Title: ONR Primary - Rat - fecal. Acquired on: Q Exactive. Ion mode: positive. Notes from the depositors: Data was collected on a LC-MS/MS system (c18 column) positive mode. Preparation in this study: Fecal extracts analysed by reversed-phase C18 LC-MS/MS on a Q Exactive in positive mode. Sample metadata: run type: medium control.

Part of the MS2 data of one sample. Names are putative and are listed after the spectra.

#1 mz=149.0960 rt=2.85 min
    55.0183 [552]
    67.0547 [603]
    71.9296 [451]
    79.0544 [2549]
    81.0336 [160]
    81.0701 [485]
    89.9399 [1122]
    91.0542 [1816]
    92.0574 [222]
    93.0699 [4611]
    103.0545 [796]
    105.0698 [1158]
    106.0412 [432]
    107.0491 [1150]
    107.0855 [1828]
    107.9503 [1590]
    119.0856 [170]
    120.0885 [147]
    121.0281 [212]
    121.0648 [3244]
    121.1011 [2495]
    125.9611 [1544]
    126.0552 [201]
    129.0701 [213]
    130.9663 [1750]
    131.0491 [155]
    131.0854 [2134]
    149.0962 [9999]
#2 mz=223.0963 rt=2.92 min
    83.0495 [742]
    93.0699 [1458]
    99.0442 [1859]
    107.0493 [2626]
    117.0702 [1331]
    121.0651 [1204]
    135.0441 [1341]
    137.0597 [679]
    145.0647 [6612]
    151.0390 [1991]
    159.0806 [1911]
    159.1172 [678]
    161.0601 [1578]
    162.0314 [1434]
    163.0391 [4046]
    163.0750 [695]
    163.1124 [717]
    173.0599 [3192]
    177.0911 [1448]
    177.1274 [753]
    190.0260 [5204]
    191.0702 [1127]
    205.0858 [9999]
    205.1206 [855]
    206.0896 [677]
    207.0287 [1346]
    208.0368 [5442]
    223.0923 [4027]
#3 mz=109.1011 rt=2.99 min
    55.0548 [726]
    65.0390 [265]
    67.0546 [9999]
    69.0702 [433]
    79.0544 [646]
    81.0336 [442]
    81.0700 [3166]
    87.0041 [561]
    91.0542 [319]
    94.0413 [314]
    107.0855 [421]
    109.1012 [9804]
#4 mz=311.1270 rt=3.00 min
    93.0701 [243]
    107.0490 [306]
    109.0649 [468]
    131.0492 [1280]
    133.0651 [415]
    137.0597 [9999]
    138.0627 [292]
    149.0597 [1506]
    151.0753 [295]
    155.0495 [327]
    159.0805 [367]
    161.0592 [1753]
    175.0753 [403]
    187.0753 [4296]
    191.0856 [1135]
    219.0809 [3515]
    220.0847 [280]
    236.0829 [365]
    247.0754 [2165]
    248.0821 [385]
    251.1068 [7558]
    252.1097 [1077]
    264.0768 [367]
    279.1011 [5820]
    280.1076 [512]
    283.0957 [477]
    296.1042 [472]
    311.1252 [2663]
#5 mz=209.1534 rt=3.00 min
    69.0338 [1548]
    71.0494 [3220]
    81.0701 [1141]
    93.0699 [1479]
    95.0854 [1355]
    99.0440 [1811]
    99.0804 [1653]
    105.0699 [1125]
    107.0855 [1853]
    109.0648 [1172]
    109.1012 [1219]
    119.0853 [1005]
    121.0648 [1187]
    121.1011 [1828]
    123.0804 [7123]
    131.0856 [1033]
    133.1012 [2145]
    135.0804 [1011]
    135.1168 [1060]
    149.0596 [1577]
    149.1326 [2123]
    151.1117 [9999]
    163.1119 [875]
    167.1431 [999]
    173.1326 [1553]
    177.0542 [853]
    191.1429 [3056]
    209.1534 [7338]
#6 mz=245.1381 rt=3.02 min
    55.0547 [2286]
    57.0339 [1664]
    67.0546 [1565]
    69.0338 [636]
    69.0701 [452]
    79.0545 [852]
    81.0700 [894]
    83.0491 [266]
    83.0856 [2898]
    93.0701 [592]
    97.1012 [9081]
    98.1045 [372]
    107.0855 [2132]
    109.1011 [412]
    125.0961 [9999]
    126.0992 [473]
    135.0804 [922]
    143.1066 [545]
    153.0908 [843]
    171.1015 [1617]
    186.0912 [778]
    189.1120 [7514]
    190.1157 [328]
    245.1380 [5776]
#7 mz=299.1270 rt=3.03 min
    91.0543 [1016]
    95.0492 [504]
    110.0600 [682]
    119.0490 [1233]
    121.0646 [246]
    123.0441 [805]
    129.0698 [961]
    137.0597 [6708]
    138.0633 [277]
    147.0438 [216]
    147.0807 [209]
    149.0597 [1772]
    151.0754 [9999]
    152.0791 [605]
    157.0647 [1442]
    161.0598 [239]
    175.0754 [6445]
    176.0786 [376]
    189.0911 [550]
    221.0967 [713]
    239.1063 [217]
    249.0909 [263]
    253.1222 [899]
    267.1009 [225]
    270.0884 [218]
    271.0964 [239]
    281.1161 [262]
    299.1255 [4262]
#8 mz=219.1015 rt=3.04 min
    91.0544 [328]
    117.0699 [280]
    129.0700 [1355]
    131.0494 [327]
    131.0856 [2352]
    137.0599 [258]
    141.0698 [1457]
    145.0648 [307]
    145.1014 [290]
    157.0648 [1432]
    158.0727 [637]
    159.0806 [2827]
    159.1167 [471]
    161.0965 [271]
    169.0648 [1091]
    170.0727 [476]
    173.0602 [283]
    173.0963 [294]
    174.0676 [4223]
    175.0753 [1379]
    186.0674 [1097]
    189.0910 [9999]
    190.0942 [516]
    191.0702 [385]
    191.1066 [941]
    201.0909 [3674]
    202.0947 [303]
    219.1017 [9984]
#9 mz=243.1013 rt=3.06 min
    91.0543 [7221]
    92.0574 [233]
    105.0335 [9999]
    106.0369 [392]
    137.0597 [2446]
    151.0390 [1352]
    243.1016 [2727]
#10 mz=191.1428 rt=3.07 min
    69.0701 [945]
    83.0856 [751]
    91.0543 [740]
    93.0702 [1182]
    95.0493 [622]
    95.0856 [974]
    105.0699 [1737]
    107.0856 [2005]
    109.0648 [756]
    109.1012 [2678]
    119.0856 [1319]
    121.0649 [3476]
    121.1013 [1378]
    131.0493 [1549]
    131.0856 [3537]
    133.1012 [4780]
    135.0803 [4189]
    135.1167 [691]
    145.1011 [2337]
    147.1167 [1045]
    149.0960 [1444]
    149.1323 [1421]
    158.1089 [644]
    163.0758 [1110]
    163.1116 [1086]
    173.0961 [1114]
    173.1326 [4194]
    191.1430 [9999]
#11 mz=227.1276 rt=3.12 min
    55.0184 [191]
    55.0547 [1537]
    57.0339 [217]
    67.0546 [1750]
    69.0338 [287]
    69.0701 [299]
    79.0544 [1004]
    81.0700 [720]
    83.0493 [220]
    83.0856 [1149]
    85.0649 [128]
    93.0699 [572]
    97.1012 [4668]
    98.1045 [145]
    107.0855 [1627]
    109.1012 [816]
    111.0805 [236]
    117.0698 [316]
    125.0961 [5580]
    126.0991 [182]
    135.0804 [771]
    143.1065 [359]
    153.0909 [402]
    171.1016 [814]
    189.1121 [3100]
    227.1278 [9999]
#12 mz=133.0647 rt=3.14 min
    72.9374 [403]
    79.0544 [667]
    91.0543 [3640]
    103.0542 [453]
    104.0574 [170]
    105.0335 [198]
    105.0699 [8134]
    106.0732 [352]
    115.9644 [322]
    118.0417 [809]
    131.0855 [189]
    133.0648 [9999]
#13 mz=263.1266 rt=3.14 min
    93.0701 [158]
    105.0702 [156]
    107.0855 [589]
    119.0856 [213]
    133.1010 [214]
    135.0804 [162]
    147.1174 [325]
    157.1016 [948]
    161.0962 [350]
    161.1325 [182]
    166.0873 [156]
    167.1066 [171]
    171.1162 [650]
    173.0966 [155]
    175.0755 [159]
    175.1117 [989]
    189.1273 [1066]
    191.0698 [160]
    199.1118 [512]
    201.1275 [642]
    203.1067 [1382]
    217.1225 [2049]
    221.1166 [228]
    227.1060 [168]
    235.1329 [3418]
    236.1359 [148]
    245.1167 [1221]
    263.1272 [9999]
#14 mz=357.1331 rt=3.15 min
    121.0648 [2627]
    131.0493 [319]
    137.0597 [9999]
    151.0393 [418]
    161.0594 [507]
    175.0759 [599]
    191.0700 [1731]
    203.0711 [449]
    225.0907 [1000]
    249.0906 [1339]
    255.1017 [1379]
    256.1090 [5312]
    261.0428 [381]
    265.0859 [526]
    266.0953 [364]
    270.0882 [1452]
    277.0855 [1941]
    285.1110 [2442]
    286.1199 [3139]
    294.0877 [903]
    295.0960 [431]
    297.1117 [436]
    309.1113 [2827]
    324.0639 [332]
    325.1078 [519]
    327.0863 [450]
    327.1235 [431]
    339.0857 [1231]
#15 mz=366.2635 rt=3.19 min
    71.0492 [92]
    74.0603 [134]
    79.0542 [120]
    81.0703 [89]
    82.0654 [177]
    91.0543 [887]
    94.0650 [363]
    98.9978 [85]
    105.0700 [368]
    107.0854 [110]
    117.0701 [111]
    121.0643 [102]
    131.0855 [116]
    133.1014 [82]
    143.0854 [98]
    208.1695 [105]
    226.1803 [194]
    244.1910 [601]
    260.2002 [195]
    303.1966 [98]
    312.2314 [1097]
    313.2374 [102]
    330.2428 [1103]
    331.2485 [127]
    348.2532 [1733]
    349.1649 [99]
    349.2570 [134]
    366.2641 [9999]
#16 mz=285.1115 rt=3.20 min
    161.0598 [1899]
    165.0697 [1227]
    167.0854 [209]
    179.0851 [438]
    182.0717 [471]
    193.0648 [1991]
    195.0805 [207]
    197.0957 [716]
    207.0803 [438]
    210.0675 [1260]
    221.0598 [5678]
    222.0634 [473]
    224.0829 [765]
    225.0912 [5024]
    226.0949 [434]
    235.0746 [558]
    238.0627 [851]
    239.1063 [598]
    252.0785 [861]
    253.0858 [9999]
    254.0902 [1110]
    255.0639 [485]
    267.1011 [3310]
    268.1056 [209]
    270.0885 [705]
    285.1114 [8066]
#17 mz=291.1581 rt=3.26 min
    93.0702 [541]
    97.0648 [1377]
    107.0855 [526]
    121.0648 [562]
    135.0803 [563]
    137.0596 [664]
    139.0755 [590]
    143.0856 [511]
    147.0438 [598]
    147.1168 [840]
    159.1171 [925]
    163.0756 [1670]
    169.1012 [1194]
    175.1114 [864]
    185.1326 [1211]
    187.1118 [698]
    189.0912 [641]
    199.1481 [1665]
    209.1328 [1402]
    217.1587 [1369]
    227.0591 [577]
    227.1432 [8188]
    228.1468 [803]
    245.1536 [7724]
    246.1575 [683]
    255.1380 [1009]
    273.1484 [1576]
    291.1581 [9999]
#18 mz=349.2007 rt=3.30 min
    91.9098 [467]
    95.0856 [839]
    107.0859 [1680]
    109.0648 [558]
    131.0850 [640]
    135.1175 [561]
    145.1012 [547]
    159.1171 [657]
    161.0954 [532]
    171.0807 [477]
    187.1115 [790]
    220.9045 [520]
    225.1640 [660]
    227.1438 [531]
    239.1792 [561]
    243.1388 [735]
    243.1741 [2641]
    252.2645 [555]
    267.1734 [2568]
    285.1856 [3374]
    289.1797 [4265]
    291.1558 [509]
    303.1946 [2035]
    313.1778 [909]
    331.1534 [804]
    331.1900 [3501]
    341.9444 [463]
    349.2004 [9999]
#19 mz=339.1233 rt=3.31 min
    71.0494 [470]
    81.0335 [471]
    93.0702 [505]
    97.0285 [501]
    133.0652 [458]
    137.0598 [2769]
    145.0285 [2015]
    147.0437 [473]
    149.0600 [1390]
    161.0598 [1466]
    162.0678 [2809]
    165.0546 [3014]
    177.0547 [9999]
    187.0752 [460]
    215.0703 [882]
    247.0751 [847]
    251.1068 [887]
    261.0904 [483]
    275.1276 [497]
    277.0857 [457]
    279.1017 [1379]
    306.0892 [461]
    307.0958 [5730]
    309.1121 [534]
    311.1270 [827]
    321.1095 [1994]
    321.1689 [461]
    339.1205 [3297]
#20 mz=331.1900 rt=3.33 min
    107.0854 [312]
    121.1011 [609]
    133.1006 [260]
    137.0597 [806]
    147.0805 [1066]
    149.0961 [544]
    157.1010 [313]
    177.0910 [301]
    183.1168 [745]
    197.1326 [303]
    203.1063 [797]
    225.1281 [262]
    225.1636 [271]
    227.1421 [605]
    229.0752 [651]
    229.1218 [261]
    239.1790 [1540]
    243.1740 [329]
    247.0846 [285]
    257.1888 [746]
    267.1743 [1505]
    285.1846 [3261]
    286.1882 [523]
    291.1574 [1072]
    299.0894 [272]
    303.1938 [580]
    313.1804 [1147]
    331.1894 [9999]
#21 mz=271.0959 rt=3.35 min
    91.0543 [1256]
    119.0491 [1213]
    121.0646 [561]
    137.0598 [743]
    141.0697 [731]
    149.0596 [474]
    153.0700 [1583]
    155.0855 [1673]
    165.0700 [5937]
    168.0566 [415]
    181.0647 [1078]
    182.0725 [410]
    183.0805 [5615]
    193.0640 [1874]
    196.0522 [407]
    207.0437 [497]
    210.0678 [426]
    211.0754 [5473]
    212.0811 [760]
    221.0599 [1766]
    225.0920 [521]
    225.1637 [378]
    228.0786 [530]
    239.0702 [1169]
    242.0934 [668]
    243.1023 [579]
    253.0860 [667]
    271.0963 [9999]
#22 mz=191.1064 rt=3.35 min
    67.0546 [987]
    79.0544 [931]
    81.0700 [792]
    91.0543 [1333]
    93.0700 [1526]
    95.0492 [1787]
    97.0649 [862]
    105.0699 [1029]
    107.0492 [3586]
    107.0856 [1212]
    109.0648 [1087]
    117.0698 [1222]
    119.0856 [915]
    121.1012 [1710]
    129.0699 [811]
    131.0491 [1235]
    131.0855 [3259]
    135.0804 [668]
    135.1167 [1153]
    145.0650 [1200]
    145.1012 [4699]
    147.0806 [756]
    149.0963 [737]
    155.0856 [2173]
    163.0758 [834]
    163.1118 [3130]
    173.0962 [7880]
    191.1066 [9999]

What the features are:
1 (149.0960): Composition C10H13O+; not identified further.
Fragment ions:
55.0183 C3H3O+ (loss of C7H10)
67.0547 C5H7+ (loss of C5H6O)
79.0544 C6H7+ (loss of C4H6O)
81.0701 C6H9+ (loss of C4H4O)
91.0542 C7H7+ (loss of C3H6O)
93.0699 C7H9+ (loss of C3H4O)
103.0545 C8H7+ (loss of C2H6O)
105.0698 C8H9+ (loss of C2H4O)
107.0491 C7H7O+ (loss of C3H6)
107.0855 C8H11+ (loss of C2H2O)
121.0648 C8H9O+ (loss of C2H4)
121.1011 C9H13+ (loss of CO)
131.0854 C10H11+ (loss of H2O)
149.0962 C10H13O+ (precursor)
Structure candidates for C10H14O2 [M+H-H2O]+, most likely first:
0.04 4-cyclohexa-1,5-dien-1-ylbutanoic acid, O=C(O)CCCC1=CCCC=C1
0.96 not listed
2 (223.0963): Likely formula C12H14O4 ([M+H]+, ion C12H15O4+).
Fragment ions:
83.0495 C5H7O+
93.0699 C7H9+
99.0442 C5H7O2+
107.0493 C7H7O+
117.0702 C9H9+
121.0651 C8H9O+
135.0441 C8H7O2+ (loss of C4H8O2)
137.0597 C8H9O2+ (loss of C4H6O2)
145.0647 C10H9O+ (loss of C2H6O3)
151.0390 C8H7O3+ (loss of C4H8O)
159.0806 C11H11O+ (loss of CH2O2 + H2O)
161.0601 C10H9O2+ (loss of C2H6O2)
162.0314 C9H6O3+•
163.0391 C9H7O3+ (loss of C3H8O)
163.0750 C10H11O2+ (loss of C2H4O2)
173.0599 C11H9O2+ (loss of CH6O2)
177.0911 C11H13O2+ (loss of CH2O2)
191.0702 C11H11O3+ (loss of CH4O)
205.0858 C12H13O3+ (loss of H2O)
Structure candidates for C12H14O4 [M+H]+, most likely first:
0.09 3-[4-(2-carboxyethyl)phenyl]propanoic acid, O=C(O)CCc1ccc(CCC(=O)O)cc1
0.08 O=C(Cc1ccc(O)cc1)OCC=CCO (in silico)
0.83 not listed
3 (109.1011): Composition C8H13+; not identified further.
Fragment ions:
55.0548 C4H7+ (loss of C4H6)
67.0546 C5H7+ (loss of C3H6)
69.0702 C5H9+ (loss of C3H4)
79.0544 C6H7+ (loss of C2H6)
81.0700 C6H9+ (loss of C2H4)
109.1012 C8H13+ (precursor)
4 (311.1270): Composition C19H19O4+; not identified further.
Fragment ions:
109.0649 C7H9O+
131.0492 C9H7O+
133.0651 C9H9O+
137.0597 C8H9O2+
149.0597 C9H9O2+
161.0592 C10H9O2+
175.0753 C11H11O2+
187.0753 C12H11O2+
191.0856 C15H11+
219.0809 C16H11O+ (loss of C3H8O3)
247.0754 C17H11O2+ (loss of C2H8O2)
251.1068 C17H15O2+ (loss of C2H4O2)
279.1011 C18H15O3+ (loss of CH4O)
283.0957 C17H15O4+ (loss of C2H4)
311.1252 C19H19O4+ (precursor)
Structure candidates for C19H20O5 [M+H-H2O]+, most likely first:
0.08 COc1cc(C2COc3c(OC)cc(C=CCO)cc32)ccc1O
0.03 COc1cc(C2Oc3ccc(C=CCO)cc3C2OC)ccc1O
0.89 not listed
5 (209.1534): Composition C13H21O2+; not identified further.
Fragment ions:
69.0338 C4H5O+
71.0494 C4H7O+
81.0701 C6H9+
93.0699 C7H9+
95.0854 C7H11+
99.0440 C5H7O2+
99.0804 C6H11O+
105.0699 C8H9+
107.0855 C8H11+
109.0648 C7H9O+
109.1012 C8H13+
119.0853 C9H11+ (loss of C4H10O2)
121.0648 C8H9O+ (loss of C5H12O)
121.1011 C9H13+ (loss of C4H8O2)
123.0804 C8H11O+ (loss of C5H10O)
131.0856 C10H11+ (loss of C3H10O2)
133.1012 C10H13+ (loss of C3H8O2)
135.0804 C9H11O+ (loss of C4H10O)
135.1168 C10H15+ (loss of C3H6O2)
149.1326 C11H17+ (loss of C2H4O2)
151.1117 C10H15O+ (loss of C3H6O)
163.1119 C11H15O+ (loss of C2H6O)
167.1431 C11H19O+ (loss of C2H2O)
173.1326 C13H17+ (loss of 2 H2O)
191.1429 C13H19O+ (loss of H2O)
209.1534 C13H21O2+ (precursor)
6 (245.1381): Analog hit: Diethyl 2-methyl-3-oxosuccinate | CCOC(=O)C(=O)C(C)C(=O)OCC | [M+H]+ | delta +42.0470 | +C3H6. Likely C12H20O5, observed as [M+H]+. Treat the relationship as a lead only.
Fragment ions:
55.0547 C4H7+
57.0339 C3H5O+
67.0546 C5H7+
69.0338 C4H5O+
69.0701 C5H9+
79.0545 C6H7+
81.0700 C6H9+
83.0856 C6H11+
93.0701 C7H9+
97.1012 C7H13+
107.0855 C8H11+
109.1011 C8H13+
125.0961 C8H13O+
135.0804 C9H11O+
153.0908 C9H13O2+ (loss of C3H8O3)
171.1015 C9H15O3+ (loss of C3H6O2)
189.1120 C9H17O4+ (loss of C3H4O)
245.1380 C12H21O5+ (precursor)
7 (299.1270): Composition C18H19O4+; not identified further.
Fragment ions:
91.0543 C7H7+
95.0492 C6H7O+
119.0490 C8H7O+
123.0441 C7H7O2+
129.0698 C10H9+
137.0597 C8H9O2+
149.0597 C9H9O2+
151.0754 C9H11O2+
157.0647 C11H9O+
175.0754 C11H11O2+
189.0911 C12H13O2+
221.0967 C16H13O+ (loss of C2H6O3)
253.1222 C17H17O2+ (loss of CH2O2)
299.1255 C18H19O4+ (precursor)
8 (219.1015): Composition C13H15O3+; not identified further.
Fragment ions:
129.0700 C10H9+ (loss of C3H6O3)
131.0856 C10H11+ (loss of C3H4O3)
141.0698 C11H9+ (loss of C2H6O3)
157.0648 C11H9O+ (loss of C2H6O2)
159.0806 C11H11O+ (loss of C2H4O2)
169.0648 C12H9O+ (loss of CH6O2)
174.0676 C11H10O2+•
175.0753 C11H11O2+ (loss of C2H4O)
186.0674 C12H10O2+•
189.0910 C12H13O2+ (loss of CH2O)
191.1066 C12H15O2+ (loss of CO)
201.0909 C13H13O2+ (loss of H2O)
219.1017 C13H15O3+ (precursor)
9 (243.1013): Composition C15H15O3+; not identified further.
Fragment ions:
91.0543 C7H7+
105.0335 C7H5O+
137.0597 C8H9O2+
151.0390 C8H7O3+ (loss of C7H8)
243.1016 C15H15O3+ (precursor)
10 (191.1428): Composition C13H19O+; not identified further.
Fragment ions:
69.0701 C5H9+
83.0856 C6H11+
91.0543 C7H7+
93.0702 C7H9+ (loss of C6H10O)
95.0493 C6H7O+ (loss of C7H12)
95.0856 C7H11+ (loss of C6H8O)
105.0699 C8H9+ (loss of C5H10O)
107.0856 C8H11+ (loss of C5H8O)
109.0648 C7H9O+ (loss of C6H10)
109.1012 C8H13+ (loss of C5H6O)
119.0856 C9H11+ (loss of C4H8O)
121.0649 C8H9O+ (loss of C5H10)
121.1013 C9H13+ (loss of C4H6O)
131.0856 C10H11+ (loss of C3H8O)
133.1012 C10H13+ (loss of C3H6O)
135.0803 C9H11O+ (loss of C4H8)
135.1167 C10H15+ (loss of C3H4O)
145.1011 C11H13+ (loss of C2H6O)
147.1167 C11H15+ (loss of C2H4O)
149.0960 C10H13O+ (loss of C3H6)
149.1323 C11H17+ (loss of C2H2O)
158.1089 C12H14+•
163.1116 C11H15O+ (loss of C2H4)
173.1326 C13H17+ (loss of H2O)
191.1430 C13H19O+ (precursor)
11 (227.1276): Composition C12H19O4+; not identified further. May be an in-source fragment.
Fragment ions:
55.0547 C4H7+
67.0546 C5H7+
69.0338 C4H5O+
69.0701 C5H9+
79.0544 C6H7+
81.0700 C6H9+
83.0856 C6H11+
93.0699 C7H9+
97.1012 C7H13+
107.0855 C8H11+
109.1012 C8H13+
111.0805 C7H11O+
117.0698 C9H9+
125.0961 C8H13O+
135.0804 C9H11O+ (loss of C3H8O3)
143.1065 C8H15O2+ (loss of C4H4O2)
153.0909 C9H13O2+ (loss of C3H6O2)
171.1016 C9H15O3+ (loss of C3H4O)
189.1121 C9H17O4+ (loss of C3H2)
227.1278 C12H19O4+ (precursor)
12 (133.0647): Composition C9H9O+; not identified further.
Fragment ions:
79.0544 C6H7+ (loss of C3H2O)
91.0543 C7H7+ (loss of C2H2O)
103.0542 C8H7+ (loss of CH2O)
105.0699 C8H9+ (loss of CO)
133.0648 C9H9O+ (precursor)
13 (263.1266): Likely formula C15H18O4 ([M+H]+, ion C15H19O4+).
Fragment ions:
93.0701 C7H9+
105.0702 C8H9+
107.0855 C8H11+
119.0856 C9H11+
133.1010 C10H13+
135.0804 C9H11O+
147.1174 C11H15+
157.1016 C12H13+
161.0962 C11H13O+
161.1325 C12H17+
167.1066 C10H15O2+ (loss of C5H4O2)
171.1162 C13H15+ (loss of C2H4O4)
173.0966 C12H13O+ (loss of C3H6O3)
175.0755 C11H11O2+ (loss of C4H8O2)
175.1117 C12H15O+ (loss of C3H4O3)
189.1273 C13H17O+ (loss of C2H2O3)
191.0698 C11H11O3+ (loss of C4H8O)
199.1118 C14H15O+ (loss of CH2O2 + H2O)
201.1275 C14H17O+ (loss of CH2O3)
203.1067 C13H15O2+ (loss of C2H4O2)
217.1225 C14H17O2+ (loss of CH2O2)
221.1166 C13H17O3+ (loss of C2H2O)
227.1060 C15H15O2+ (loss of 2 H2O)
235.1329 C14H19O3+ (loss of CO)
245.1167 C15H17O3+ (loss of H2O)
263.1272 C15H19O4+ (precursor)
Structure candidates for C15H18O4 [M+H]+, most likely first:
0.10 CC1=C2CCC(C)C34OC(=O)CC3C4(C)C2OC1=O
0.03 CC1=C2C(=O)CC(C)C3CCC(=O)C3(C)C2OC1=O
0.87 not listed
14 (357.1331): Likely formula C20H20O6 ([M+H]+, ion C20H21O6+).
Fragment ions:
121.0648 C8H9O+
137.0597 C8H9O2+
151.0393 C8H7O3+
161.0594 C10H9O2+
175.0759 C11H11O2+
191.0700 C11H11O3+
203.0711 C12H11O3+
225.0907 C15H13O2+
249.0906 C17H13O2+
255.1017 C16H15O3+
256.1090 C16H16O3+•
265.0859 C17H13O3+ (loss of C3H8O3)
270.0882 C16H14O4+•
277.0855 C18H13O3+ (loss of C2H8O3)
286.1199 C17H18O4+•
295.0960 C18H15O4+ (loss of C2H6O2)
297.1117 C18H17O4+ (loss of C2H4O2)
309.1113 C19H17O4+ (loss of CH4O2)
325.1078 C19H17O5+ (loss of CH4O)
327.0863 C18H15O6+ (loss of C2H6)
327.1235 C19H19O5+ (loss of CH2O)
15 (366.2635): Likely formula C21H35NO4 ([M+H]+, ion C21H36NO4+).
Fragment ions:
71.0492 C4H7O+
74.0603 C3H8NO+
79.0542 C6H7+
81.0703 C6H9+
82.0654 C5H8N+
91.0543 C7H7+
94.0650 C6H8N+
105.0700 C8H9+
107.0854 C8H11+
117.0701 C9H9+
121.0643 C8H9O+
131.0855 C10H11+
133.1014 C10H13+
143.0854 C11H11+
208.1695 C13H22NO+
226.1803 C13H24NO2+
244.1910 C13H26NO3+
260.2002 C17H26NO+
312.2314 C21H30NO+ (loss of 3 H2O)
330.2428 C21H32NO2+ (loss of 2 H2O)
348.2532 C21H34NO3+ (loss of H2O)
366.2641 C21H36NO4+ (precursor)
16 (285.1115): Composition C17H17O4+; not identified further. Possibly an in-source product of 14.
Fragment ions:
161.0598 C10H9O2+
165.0697 C13H9+
179.0851 C14H11+
193.0648 C14H9O+ (loss of C3H8O3)
197.0957 C14H13O+ (loss of C3H4O3)
207.0803 C15H11O+ (loss of C2H6O3)
210.0675 C14H10O2+•
221.0598 C15H9O2+ (loss of C2H8O2)
225.0912 C15H13O2+ (loss of C2H4O2)
235.0746 C16H11O2+ (loss of CH6O2)
239.1063 C16H15O2+ (loss of CH2O2)
253.0858 C16H13O3+ (loss of CH4O)
267.1011 C17H15O3+ (loss of H2O)
285.1114 C17H17O4+ (precursor)
17 (291.1581): Likely formula C17H22O4 ([M+H]+, ion C17H23O4+).
Fragment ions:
93.0702 C7H9+
97.0648 C6H9O+
107.0855 C8H11+
121.0648 C8H9O+
135.0803 C9H11O+
137.0596 C8H9O2+
139.0755 C8H11O2+
143.0856 C11H11+
147.0438 C9H7O2+
147.1168 C11H15+
159.1171 C12H15+
163.0756 C10H11O2+
169.1012 C13H13+
175.1114 C12H15O+
185.1326 C14H17+
187.1118 C13H15O+
189.0912 C12H13O2+
199.1481 C15H19+ (loss of C2H4O4)
209.1328 C16H17+ (loss of CH6O4)
217.1587 C15H21O+ (loss of C2H2O3)
227.1432 C16H19O+ (loss of CH2O2 + H2O)
245.1536 C16H21O2+ (loss of CH2O2)
255.1380 C17H19O2+ (loss of 2 H2O)
273.1484 C17H21O3+ (loss of H2O)
291.1581 C17H23O4+ (precursor)
18 (349.2007): Composition C20H29O5+; not identified further.
Fragment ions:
95.0856 C7H11+
107.0859 C8H11+
109.0648 C7H9O+
131.0850 C10H11+
135.1175 C10H15+
145.1012 C11H13+
159.1171 C12H15+
161.0954 C11H13O+
171.0807 C12H11O+
187.1115 C13H15O+
225.1640 C17H21+
227.1438 C16H19O+
239.1792 C18H23+
243.1388 C16H19O2+
243.1741 C17H23O+
267.1734 C19H23O+ (loss of CH6O4)
285.1856 C19H25O2+ (loss of CH2O2 + H2O)
289.1797 C18H25O3+ (loss of C2H4O2)
303.1946 C19H27O3+ (loss of CH2O2)
331.1900 C20H27O4+ (loss of H2O)
349.2004 C20H29O5+ (precursor)
19 (339.1233): Composition C20H19O5+; not identified further.
Fragment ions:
71.0494 C4H7O+
81.0335 C5H5O+
93.0702 C7H9+
97.0285 C5H5O2+
133.0652 C9H9O+
137.0598 C8H9O2+
145.0285 C9H5O2+
147.0437 C9H7O2+
149.0600 C9H9O2+
161.0598 C10H9O2+
162.0678 C10H10O2+•
165.0546 C9H9O3+
177.0547 C10H9O3+
187.0752 C12H11O2+
215.0703 C13H11O3+
247.0751 C17H11O2+ (loss of C3H8O3)
251.1068 C17H15O2+ (loss of C3H4O3)
261.0904 C18H13O2+ (loss of C2H6O3)
277.0857 C18H13O3+ (loss of C2H6O2)
279.1017 C18H15O3+ (loss of C2H4O2)
307.0958 C19H15O4+ (loss of CH4O)
309.1121 C19H17O4+ (loss of CH2O)
311.1270 C19H19O4+ (loss of CO)
339.1205 C20H19O5+ (precursor)
20 (331.1900): Composition C20H27O4+; not identified further.
Fragment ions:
107.0854 C8H11+
121.1011 C9H13+
133.1006 C10H13+
137.0597 C8H9O2+
147.0805 C10H11O+
149.0961 C10H13O+
157.1010 C12H13+
177.0910 C11H13O2+
183.1168 C14H15+
197.1326 C15H17+
203.1063 C13H15O2+
225.1281 C16H17O+
225.1636 C17H21+
227.1421 C16H19O+
229.1218 C15H17O2+
239.1790 C18H23+ (loss of C2H4O4)
243.1740 C17H23O+ (loss of C3H4O3)
267.1743 C19H23O+ (loss of CH2O2 + H2O)
285.1846 C19H25O2+ (loss of CH2O2)
313.1804 C20H25O3+ (loss of H2O)
331.1894 C20H27O4+ (precursor)
21 (271.0959): Composition C16H15O4+; not identified further.
Fragment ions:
91.0543 C7H7+
119.0491 C8H7O+
121.0646 C8H9O+
137.0598 C8H9O2+
141.0697 C11H9+
149.0596 C9H9O2+
153.0700 C12H9+
155.0855 C12H11+
165.0700 C13H9+
181.0647 C13H9O+ (loss of C3H6O3)
183.0805 C13H11O+ (loss of C3H4O3)
193.0640 C14H9O+ (loss of C2H6O3)
211.0754 C14H11O2+ (loss of C2H4O2)
221.0599 C15H9O2+ (loss of CH6O2)
239.0702 C15H11O3+ (loss of CH4O)
242.0934 C15H14O3+•
243.1023 C15H15O3+ (loss of CO)
253.0860 C16H13O3+ (loss of H2O)
271.0963 C16H15O4+ (precursor)
22 (191.1064): Composition C12H15O2+; not identified further.
Fragment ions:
67.0546 C5H7+
79.0544 C6H7+
81.0700 C6H9+
91.0543 C7H7+
93.0700 C7H9+ (loss of C5H6O2)
95.0492 C6H7O+ (loss of C6H8O)
97.0649 C6H9O+ (loss of C6H6O)
105.0699 C8H9+ (loss of C4H6O2)
107.0492 C7H7O+ (loss of C5H8O)
107.0856 C8H11+ (loss of C4H4O2)
109.0648 C7H9O+ (loss of C5H6O)
117.0698 C9H9+ (loss of C3H6O2)
119.0856 C9H11+ (loss of C3H4O2)
121.1012 C9H13+ (loss of C3H2O2)
129.0699 C10H9+ (loss of C2H6O2)
131.0491 C9H7O+ (loss of C3H8O)
131.0855 C10H11+ (loss of C2H4O2)
135.0804 C9H11O+ (loss of C3H4O)
135.1167 C10H15+ (loss of C2O2)
145.0650 C10H9O+ (loss of C2H6O)
145.1012 C11H13+ (loss of CH2O2)
147.0806 C10H11O+ (loss of C2H4O)
149.0963 C10H13O+ (loss of C2H2O)
155.0856 C12H11+ (loss of 2 H2O)
163.0758 C10H11O2+ (loss of C2H4)
163.1118 C11H15O+ (loss of CO)
173.0962 C12H13O+ (loss of H2O)
191.1066 C12H15O2+ (precursor)
